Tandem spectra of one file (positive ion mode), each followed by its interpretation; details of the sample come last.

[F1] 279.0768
{"mz_array": [205.0762,206.0788,233.0710,234.0734,251.0825,252.0849,279.0754], "intensity_array": [100,14,68,12,26,4,5], "ann": ["C14H9N2+","","C15H9N2O+","","","","C16H11N2O3+ precursor"]}
Result: Ion C16H11N2O3+, likely [M+H]+ of C16H10N2O3; structure open. Retention 307 s.
Possible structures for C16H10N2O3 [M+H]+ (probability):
- 1-(furan-3-yl)-9H-pyrido[3,4-b]indole-3-carboxylic acid, O=C(O)c1cc2c([nH]c3ccccc32)c(-c2ccoc2)n1: 0.17
- Dehydroxymethylflazine, O=C(O)c1cc2c([nH]c3ccccc32)c(-c2ccco2)n1: 0.15
- something else: 0.68

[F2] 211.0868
{"mz_array": [115.0553,139.0533,140.0504,166.0633,167.0614,168.0704,169.0765,170.0802,185.0717,193.0756,194.0787,211.0859], "intensity_array": [5,3,6,4,7,7,100,9,6,84,13,63], "ann": ["","","","","","","C11H9N2+","","C11H9N2O+","C13H9N2+","","C13H11N2O+ precursor"]}
Result: [M+H]+ of 1-acetyl beta carboline (C13H10N2O); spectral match. CC(=O)c1nccc2c1[nH]c1ccccc12. Compound class: Alkaloids and derivatives / Harmala alkaloids. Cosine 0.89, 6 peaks. Retention 318 s.

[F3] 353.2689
{"mz_array": [81.0700,93.0693,95.0871,107.0855,109.1014,119.0857,121.1011,123.1157,131.0871,133.1011,135.1169,145.1010,147.1169,149.1345,159.1170,173.1321,243.2114,261.2204], "intensity_array": [15,20,29,21,24,16,19,14,12,12,47,18,14,23,19,24,15,100], "ann": ["C6H9+","C7H9+","","C8H11+","C8H13+","C9H11+","C9H13+","C9H15+","","C10H13+","C10H15+","C11H13+","C11H15+","","C12H15+","C13H17+","C18H27+","C18H29O+"]}
Result: The ion is C21H37O4+. Class: Fatty Acyls. Retention 385 s.

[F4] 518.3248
{"mz_array": [86.0971,104.1069,125.0000,184.0733,185.0763,500.3147,518.3246], "intensity_array": [3,18,6,100,6,4,19], "ann": ["","C5H14NO+","C2H6O4P+","C5H15NO4P+","","C26H47NO6P+","C26H49NO7P+ precursor"]}
Result: [M+H]+ of LPC 18:3, C26H48NO7P (rule-based lipid annotation). Retention 389 s.

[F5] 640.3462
{"mz_array": [152.0705,188.0922,220.0397,268.0615,304.0771,337.2744,338.2786], "intensity_array": [3,4,11,3,3,100,23], "ann": ["","C8H14NO4+","","","","C21H37O3+",""]}
Result: The ion is C29H55NO12P+. Class: Glycerophospholipids. Retention 392 s.

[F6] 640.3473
{"mz_array": [188.0931,220.0376,286.9901,304.0824,337.2740,338.2764,461.2050,462.2091], "intensity_array": [6,8,15,4,100,32,30,7], "ann": ["","C7H11NO5P+","","","C21H37O3+","","",""]}
Result: The ion is C29H55NO12P+. Class: Glycerophospholipids. Retention 393 s.

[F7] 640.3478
{"mz_array": [122.0603,140.0709,152.0705,170.0814,188.0917,189.0945,206.1023,220.0379,294.0725,337.2741,338.2777,461.2048,538.2943,556.3032,557.3065,586.3167,604.3251,640.3447], "intensity_array": [8,7,17,8,50,4,14,10,7,100,26,4,12,46,16,7,10,5], "ann": ["C7H8NO+","C7H10NO2+","C8H10NO2+","C8H12NO3+","C8H14NO4+","","C8H16NO5+","","C10H17NO7P+","C21H37O3+","","","C28H45NO7P+","C28H47NO8P+","","","C29H51NO10P+","C29H55NO12P+ precursor"]}
Result: Ion C29H55NO12P+, likely [M+H]+ of C29H54NO12P; structure open. Class: Glycerophospholipids. Retention 397 s.
Possible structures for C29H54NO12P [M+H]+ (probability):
- CCCCCC=CCC=CCCCCCCCC(=O)OCC(O)COP(=O)(O)OCCNCC1(O)OCC(O)C(O)C1O: 0.44
- CCCCCC=CCC=CCCCCCCCC(=O)OC(CO)COP(=O)(O)OCCNCC1(O)OCC(O)C(O)C1O: 0.27
- Hexosyl LPE 18:2, CCCCCC=CCC=CCCCCCCCC(=O)OC(CO)COP(=O)(O)OCCNC1OC(CO)C(O)C(O)C1O: 0.06
- something else: 0.23

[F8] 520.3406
{"mz_array": [86.0969,104.1071,124.9997,184.0734,185.0767,337.2744,502.3297,520.3406], "intensity_array": [3,18,6,100,6,3,5,25], "ann": ["","C5H14NO+","C2H6O4P+","C5H15NO4P+","","","C26H49NO6P+","C26H51NO7P+ precursor"]}
Result: LPC 18:2, C26H50NO7P, [M+H]+; lysophosphatidylcholine by its class-specific fragments. Retention 407 s.

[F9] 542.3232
{"mz_array": [104.1072,146.9809,337.2738,483.2485,484.2532,485.2535,542.3218], "intensity_array": [25,13,10,100,26,4,18], "ann": ["C5H14NO+","C2H5NaO4P+","C21H37O3+","C23H41NaO7P+","","","C26H50NNaO7P+ precursor"]}
Result: Ion C26H50NNaO7P+, likely [M+Na]+ of C26H50NO7P; structure open. Class: Glycerophospholipids. Retention 408 s.

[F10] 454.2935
{"mz_array": [155.0120,282.2809,283.2814,313.2737,314.2775], "intensity_array": [4,12,3,100,23], "ann": ["","","","C19H37O3+",""]}
Result: [M+H]+ of LPE 16:0, C21H44NO7P (rule-based lipid annotation). Retention 417 s.

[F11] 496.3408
{"mz_array": [86.0968,104.1070,124.9999,184.0734,185.0767,313.2740,478.3296,496.3404], "intensity_array": [4,21,7,100,7,5,4,21], "ann": ["","C5H14NO+","C2H6O4P+","C5H15NO4P+","","C19H37O3+","C24H49NO6P+","C24H51NO7P+ precursor"]}
Result: Level 3: LPC 16:0 | C24H50NO7P | [M+H]+. Retention 420 s.

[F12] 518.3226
{"mz_array": [86.0975,104.1070,146.9818,184.0734,313.2754,314.2757,459.2487,460.2537,461.2558,515.3707,516.3727,518.3236], "intensity_array": [4,28,18,29,19,6,100,24,3,7,3,15], "ann": ["","C5H14NO+","C2H5NaO4P+","","C22H35N+•","","C21H41NaO7P+","","","","",""]}
Result: [M+Na]+ of C24H50NO7P. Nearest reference: LPC 16:0; the fit is partial. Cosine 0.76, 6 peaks. Retention 422 s.

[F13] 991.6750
{"mz_array": [104.1061,184.0745,478.3315,496.3408,497.3442,498.3441,510.3547,518.3247,991.6728], "intensity_array": [16,17,4,100,32,4,3,9,16], "ann": ["C5H14NO+","","","","","","","","C48H101N2O14P2+ precursor"]}
Result: The ion is C48H101N2O14P2+. Class: Glycerophospholipids. Retention 423 s.

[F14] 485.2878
{"mz_array": [95.0879,98.9840,155.0108,173.0204,313.2741,314.2771], "intensity_array": [4,7,10,7,100,25], "ann": ["","","C3H8O5P+","C3H10O6P+","C19H37O3+",""]}
Result: [M+H]+ of LPG 16:0, C22H45O9P; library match, given at the level the spectrum supports. Branching and the place of the chain on the backbone are not determined. Belongs to lysophosphatidylglycerol. Retention 427 s.

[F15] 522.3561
{"mz_array": [104.1071,124.9998,184.0736,185.0769,339.2884,504.3447,522.3559], "intensity_array": [20,6,100,7,4,4,19], "ann": ["C5H14NO+","C2H6O4P+","C5H15NO4P+","","","","C26H53NO7P+ precursor"]}
Result: Fragments are those of a lysophosphatidylcholine. Mass fits LPC 18:1, C26H52NO7P, as [M+H]+. Retention 432 s.

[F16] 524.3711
{"mz_array": [104.1072,124.9998,184.0732,185.0741,341.3061,506.3611,524.3710], "intensity_array": [20,6,100,4,5,4,20], "ann": ["C5H14NO+","C2H6O4P+","C5H15NO4P+","","","","C26H55NO7P+ precursor"]}
Result: lysophosphatidylcholine; LPC 18:0; C26H54NO7P; [M+H]+. Retention 460 s.

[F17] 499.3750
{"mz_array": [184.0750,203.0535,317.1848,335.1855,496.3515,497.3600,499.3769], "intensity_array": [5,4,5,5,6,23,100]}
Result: No annotation. Retention 492 s.

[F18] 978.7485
{"mz_array": [306.2793,307.2838,308.2943,575.5045,576.5071,577.5154], "intensity_array": [100,21,4,54,18,5], "ann": ["C20H36NO+","","","C37H67O4+","",""]}
Result: Ion C57H105NO9P+, likely [M+H]+ of C57H104NO9P; structure open. Class: Glycerophospholipids. Retention 567 s.
Possible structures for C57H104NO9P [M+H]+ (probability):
- CCCCCC=CCC=CCCCCCCCC(=O)NCCOP(=O)(O)OCC(COC(=O)CCCCCCCCCCCCCCC)OC(=O)CCCCCCCC=CCC=CCCCCC: 0.45
- CCCCCC=CCC=CCCCCCCCC(=O)NCCOP(=O)(O)OCC(COC(=O)CCCCCCCC=CCC=CCCCCC)OC(=O)CCCCCCCCCCCCCCC: 0.25
- something else: 0.30

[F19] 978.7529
{"mz_array": [282.2791,306.2798,307.2835,308.2869,575.5044,576.5073,577.5106], "intensity_array": [3,100,21,5,46,19,5], "ann": ["","C20H36NO+","","","C37H67O4+","",""]}
Result: Ion C57H105NO9P+, likely [M+H]+ of C57H104NO9P; structure open. Retention 577 s.
Possible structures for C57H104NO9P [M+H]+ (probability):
- CCCCCC=CCC=CCCCCCCCC(=O)NCCOP(=O)(O)OCC(COC(=O)CCCCCCCCCCCCCCC)OC(=O)CCCCCCCC=CCC=CCCCCC: 0.45
- CCCCCC=CCC=CCCCCCCCC(=O)NCCOP(=O)(O)OCC(COC(=O)CCCCCCCC=CCC=CCCCCC)OC(=O)CCCCCCCCCCCCCCC: 0.25
- something else: 0.30

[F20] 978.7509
{"mz_array": [282.2751,306.2799,307.2837,575.5047,576.5071,577.5110], "intensity_array": [4,100,21,49,19,3], "ann": ["","C20H36NO+","","C37H67O4+","",""]}
Result: Ion C57H105NO9P+, likely [M+H]+ of C57H104NO9P; structure open. Retention 608 s.
Possible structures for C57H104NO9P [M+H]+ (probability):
- CCCCCC=CCC=CCCCCCCCC(=O)NCCOP(=O)(O)OCC(COC(=O)CCCCCCCCCCCCCCC)OC(=O)CCCCCCCC=CCC=CCCCCC: 0.45
- CCCCCC=CCC=CCCCCCCCC(=O)NCCOP(=O)(O)OCC(COC(=O)CCCCCCCC=CCC=CCCCCC)OC(=O)CCCCCCCCCCCCCCC: 0.25
- something else: 0.30

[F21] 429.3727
{"mz_array": [135.0804,137.0934,139.0749,149.0963,163.1125,164.0841,165.0906,166.0953,175.1122,177.0919,191.1085,192.1127,201.1273,205.1212,219.1382,247.1669,289.2157,429.3775], "intensity_array": [4,4,4,8,9,13,100,11,5,16,21,4,4,22,9,4,4,17], "ann": ["","","","C10H13O+","C11H15O+","","C10H13O2+","","C12H15O+","","","","","","C14H19O2+","","","C29H49O2+ precursor"]}
Result: The ion is C29H49O2+. Class: Prenol lipids. Retention 609 s.
Possible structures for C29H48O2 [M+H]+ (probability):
- Cc1c(C)c2c(c(C)c1O)CCC(C)(C=CCC(C)CCCC(C)CCCC(C)C)O2: 0.26
- something else: 0.74

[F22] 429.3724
{"mz_array": [139.0751,149.0953,163.1089,164.0820,165.0610,165.0910,166.0952,175.1115,177.0914,189.1272,191.1070,192.1109,203.1043,205.1216,219.1384,233.1499,247.1668,429.3741], "intensity_array": [6,11,15,8,7,100,19,6,20,4,12,7,5,15,13,3,4,21], "ann": ["C8H11O2+","C10H13O+","","","","C10H13O2+","","C12H15O+","C11H13O2+","","C12H15O2+","","","C13H17O2+","C14H19O2+","","","C29H49O2+ precursor"]}
Result: The ion is C29H49O2+. Class: Prenol lipids. Retention 793 s.
Possible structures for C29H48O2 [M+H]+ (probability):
- Cc1c(C)c2c(c(C)c1O)CCC(C)(C=CCC(C)CCCC(C)CCCC(C)C)O2: 0.26
- something else: 0.74

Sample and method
Source given for the study: food metagenome
Acquired on: maXis
Study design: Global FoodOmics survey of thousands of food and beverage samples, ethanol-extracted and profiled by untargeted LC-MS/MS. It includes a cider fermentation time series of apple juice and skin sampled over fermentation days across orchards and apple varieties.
Sample metadata: method: C18 reverse phase, positive ESI, maXis Impact HD; extract: ethanol-water; material: food
Project: GFOP - Food - Plate1-26;28
